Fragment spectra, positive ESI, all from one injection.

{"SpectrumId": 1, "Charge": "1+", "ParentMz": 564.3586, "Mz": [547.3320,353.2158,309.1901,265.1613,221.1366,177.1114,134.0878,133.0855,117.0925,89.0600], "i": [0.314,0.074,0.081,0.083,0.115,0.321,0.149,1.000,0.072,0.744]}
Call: Tentative: dodecaethylene glycol (C24H50O13, [M+NH4]+), OCCOCCOCCOCCOCCOCCOCCOCCOCCOCCOCCOCCO, or a close isomer. Belongs to Organooxygen compounds. Eluted at 3.4 min.
Peak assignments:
  m/z 547.3320 C24H51O13+ (loss of NH3)
  m/z 309.1901 C14H29O7+
  m/z 265.1613 C19H21O+
  m/z 221.1366 C10H21O5+
  m/z 177.1114 C8H17O4+
  m/z 133.0855 C6H13O3+
  m/z 117.0925 C6H13O2+
  m/z 89.0600 C4H9O2+

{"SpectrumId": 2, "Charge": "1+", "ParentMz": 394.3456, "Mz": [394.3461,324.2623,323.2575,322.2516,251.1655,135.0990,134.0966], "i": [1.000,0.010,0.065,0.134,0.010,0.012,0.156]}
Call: Putatively DODPA (C28H43N, [M+H]+): CC(C)(C)CC(C)(C)c1ccc(Nc2ccc(C(C)(C)CC(C)(C)C)cc2)cc1. Eluted at 10.1 min.
Peak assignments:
  m/z 394.3461 C28H44N+ precursor
  m/z 322.2516 C23H32N+ (loss of C5H12)
  m/z 134.0966 C9H12N+

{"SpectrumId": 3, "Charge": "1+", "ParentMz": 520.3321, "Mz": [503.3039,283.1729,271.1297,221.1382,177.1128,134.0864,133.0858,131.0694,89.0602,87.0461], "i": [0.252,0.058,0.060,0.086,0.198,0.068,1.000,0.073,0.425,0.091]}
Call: Tentative: undecaethylene glycol (C22H46O12, [M+NH4]+), OCCOCCOCCOCCOCCOCCOCCOCCOCCOCCOCCO, or a close isomer. Belongs to Organooxygen compounds. Eluted at 3.3 min.
Peak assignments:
  m/z 503.3039 C22H47O12+ (loss of NH3)
  m/z 221.1382 C10H21O5+
  m/z 177.1128 C8H17O4+
  m/z 133.0858 C6H13O3+
  m/z 131.0694 C6H11O3+
  m/z 89.0602 C4H9O2+

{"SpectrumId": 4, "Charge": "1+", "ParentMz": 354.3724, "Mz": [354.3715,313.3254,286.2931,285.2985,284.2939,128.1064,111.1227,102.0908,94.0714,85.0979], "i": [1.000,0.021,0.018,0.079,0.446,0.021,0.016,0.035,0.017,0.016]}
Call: Likely formula C23H47NO ([M+H]+, ion C23H48NO+). Eluted at 9.9 min.
Peak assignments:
  m/z 354.3715 C23H48NO+ precursor
  m/z 284.2939 C18H38NO+ (loss of C5H10)
  m/z 128.1064 C7H14NO+
  m/z 102.0908 C5H12NO+
Chance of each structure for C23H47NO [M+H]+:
  amylamine-C18:0, CCCCCCCCCCCCCCCCCC(=O)NCCCCC: 14%
  N-(3-methylbutyl)octadecanamide, CCCCCCCCCCCCCCCCCC(=O)NCCC(C)C: 13%
  something else: 73%

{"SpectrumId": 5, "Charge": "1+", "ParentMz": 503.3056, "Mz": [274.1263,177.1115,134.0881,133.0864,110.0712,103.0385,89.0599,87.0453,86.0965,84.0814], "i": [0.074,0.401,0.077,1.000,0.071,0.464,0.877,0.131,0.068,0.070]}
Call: Formula C22H46O12, ion [M+H]+. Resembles undecaethylene glycol (C(COCCOCCOCCOCCOCCOCCOCCOCCO)OCCOCCO) but not peak for peak; possibly an isomer. Class: Organic oxygen compounds / Organooxygen compounds. Possibly an in-source product of scan 3. Eluted at 3.3 min.
Peak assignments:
  m/z 177.1115 C8H17O4+
  m/z 133.0864 C6H13O3+
  m/z 89.0599 C4H9O2+
  m/z 87.0453 C4H7O2+

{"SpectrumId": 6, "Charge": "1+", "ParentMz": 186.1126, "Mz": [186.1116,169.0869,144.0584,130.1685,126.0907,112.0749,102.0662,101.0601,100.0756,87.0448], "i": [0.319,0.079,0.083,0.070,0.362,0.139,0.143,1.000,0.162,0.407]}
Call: Composition C9H16NO3+; not identified further. Eluted at 14.0 min.
Peak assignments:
  m/z 186.1116 C9H16NO3+ precursor
  m/z 169.0869 C9H13O3+ (loss of NH3)
  m/z 126.0907 C7H12NO+ (loss of C2H4O2)
  m/z 112.0749 C6H10NO+ (loss of C3H6O2)
  m/z 101.0601 C5H9O2+ (loss of C4H7NO)
  m/z 100.0756 C5H10NO+ (loss of C4H6O2)
  m/z 87.0448 C4H7O2+ (loss of C5H9NO)

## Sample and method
MS platform: maXis
Study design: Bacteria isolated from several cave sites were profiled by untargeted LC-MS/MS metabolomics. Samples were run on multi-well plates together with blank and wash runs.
Run details: run type: blank
Project: Cave Bacteria Metabolic Profiling
